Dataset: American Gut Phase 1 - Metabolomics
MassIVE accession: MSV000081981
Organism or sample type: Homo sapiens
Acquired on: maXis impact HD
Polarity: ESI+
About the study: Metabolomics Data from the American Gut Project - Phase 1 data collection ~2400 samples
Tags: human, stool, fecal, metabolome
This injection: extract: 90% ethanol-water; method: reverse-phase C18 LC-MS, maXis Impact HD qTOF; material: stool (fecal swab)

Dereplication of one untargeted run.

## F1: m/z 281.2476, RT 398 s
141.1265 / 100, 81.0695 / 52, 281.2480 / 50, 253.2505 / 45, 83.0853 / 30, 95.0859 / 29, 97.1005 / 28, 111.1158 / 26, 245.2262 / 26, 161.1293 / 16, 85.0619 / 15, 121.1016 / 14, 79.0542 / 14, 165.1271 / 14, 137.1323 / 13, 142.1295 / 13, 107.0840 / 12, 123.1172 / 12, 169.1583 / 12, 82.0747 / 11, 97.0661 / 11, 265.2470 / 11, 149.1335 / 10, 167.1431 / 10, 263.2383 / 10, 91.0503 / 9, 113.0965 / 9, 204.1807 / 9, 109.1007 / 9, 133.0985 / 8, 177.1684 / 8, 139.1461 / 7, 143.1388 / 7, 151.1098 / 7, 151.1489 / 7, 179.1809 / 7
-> The ion is C18H33O2+. Confidence 1.00.
Fragment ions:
  79.0542 C6H7+
  81.0695 C6H9+
  83.0853 C6H11+
  95.0859 C7H11+
  97.1005 C7H13+
  109.1007 C8H13+
  111.1158 C8H15+
  113.0965 C7H13O+
  121.1016 C9H13+
  123.1172 C9H15+
  137.1323 C10H17+
  141.1265 C9H17O+
  165.1271 C11H17O+
  167.1431 C11H19O+
  169.1583 C11H21O+
  245.2262 C18H29+
  253.2505 C17H33O+
  281.2480 precursor

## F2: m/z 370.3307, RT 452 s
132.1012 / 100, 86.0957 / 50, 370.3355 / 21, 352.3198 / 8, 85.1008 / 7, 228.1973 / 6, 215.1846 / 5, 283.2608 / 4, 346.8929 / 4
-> Likely formula C22H43NO3 ([M+H]+, ion C22H44NO3+). Confidence 0.96.
Structure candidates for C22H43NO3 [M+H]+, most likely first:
  0.30 Leu-C16:0, CCCCCCCCCCCCCCCC(=O)NC(CC(C)C)C(=O)O
  0.09 N-Palmitoyl isoleucine, CCCCCCCCCCCCCCCC(=O)NC(C(=O)O)C(C)CC
  0.61 other
Fragment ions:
  85.1008 C6H13+
  86.0957 C5H12N+
  132.1012 C6H14NO2+
  352.3198 C22H42NO2+

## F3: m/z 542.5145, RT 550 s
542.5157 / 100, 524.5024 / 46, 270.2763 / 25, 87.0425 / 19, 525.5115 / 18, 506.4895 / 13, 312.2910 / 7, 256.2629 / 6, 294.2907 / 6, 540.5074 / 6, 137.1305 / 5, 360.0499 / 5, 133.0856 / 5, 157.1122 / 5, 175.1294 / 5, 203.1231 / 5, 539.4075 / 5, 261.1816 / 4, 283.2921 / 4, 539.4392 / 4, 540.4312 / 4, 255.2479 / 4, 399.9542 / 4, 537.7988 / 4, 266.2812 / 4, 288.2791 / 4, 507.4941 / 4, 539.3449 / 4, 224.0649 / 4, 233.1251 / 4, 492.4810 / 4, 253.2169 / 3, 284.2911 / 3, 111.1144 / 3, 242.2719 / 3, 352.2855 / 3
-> The ion is C33H68NO4+. Confidence 0.91.
Fragment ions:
  253.2169 C16H29O2+
  256.2629 C16H34NO+
  312.2910 C19H38NO2+
  506.4895 C33H64NO2+
  524.5024 C33H66NO3+
  542.5157 precursor

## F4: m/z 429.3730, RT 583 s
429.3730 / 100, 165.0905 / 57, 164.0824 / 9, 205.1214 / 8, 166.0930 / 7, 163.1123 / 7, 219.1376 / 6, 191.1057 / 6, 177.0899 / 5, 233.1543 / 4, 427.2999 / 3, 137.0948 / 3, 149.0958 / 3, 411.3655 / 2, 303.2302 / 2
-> The ion is C29H49O2+. Likely class: Prenol lipids. Confidence 0.96.
Fragment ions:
  149.0958 C10H13O+
  163.1123 C11H15O+
  164.0824 C10H12O2+•
  165.0905 C10H13O2+
  177.0899 C11H13O2+
  191.1057 C12H15O2+
  205.1214 C13H17O2+
  219.1376 C14H19O2+
  233.1543 C15H21O2+
  303.2302 C20H31O2+
  429.3730 precursor

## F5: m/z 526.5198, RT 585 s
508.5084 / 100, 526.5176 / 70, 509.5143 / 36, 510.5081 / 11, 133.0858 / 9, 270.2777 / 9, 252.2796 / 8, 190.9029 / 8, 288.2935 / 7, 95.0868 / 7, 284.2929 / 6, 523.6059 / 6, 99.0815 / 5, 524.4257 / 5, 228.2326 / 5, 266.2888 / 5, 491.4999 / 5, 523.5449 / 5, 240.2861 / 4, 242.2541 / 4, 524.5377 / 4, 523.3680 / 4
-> The ion is C33H68NO3+. Confidence 0.94.
Fragment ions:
  228.2326 C14H30NO+
  270.2777 C17H36NO+
  284.2929 C18H38NO+
  508.5084 C33H66NO2+
  526.5176 precursor

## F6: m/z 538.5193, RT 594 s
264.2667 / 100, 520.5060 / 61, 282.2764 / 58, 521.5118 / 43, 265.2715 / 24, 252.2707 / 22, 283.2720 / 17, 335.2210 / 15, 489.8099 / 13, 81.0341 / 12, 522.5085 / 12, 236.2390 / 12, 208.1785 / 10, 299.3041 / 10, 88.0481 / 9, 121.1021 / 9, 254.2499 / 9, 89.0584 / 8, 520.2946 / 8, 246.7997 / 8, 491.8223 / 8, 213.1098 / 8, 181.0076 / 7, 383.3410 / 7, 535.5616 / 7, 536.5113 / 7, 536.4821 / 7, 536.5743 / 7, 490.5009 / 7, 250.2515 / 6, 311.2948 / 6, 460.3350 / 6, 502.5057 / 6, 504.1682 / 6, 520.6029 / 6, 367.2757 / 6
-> ceramide; Cer 18:1;O2/16:0; C34H67NO3; [M+H]+. Double-bond positions are not determined.
Fragment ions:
  81.0341 C5H5O+
  250.2515 C17H32N+
  264.2667 C18H34N+
  311.2948 C20H39O2+
  520.5060 C34H66NO2+
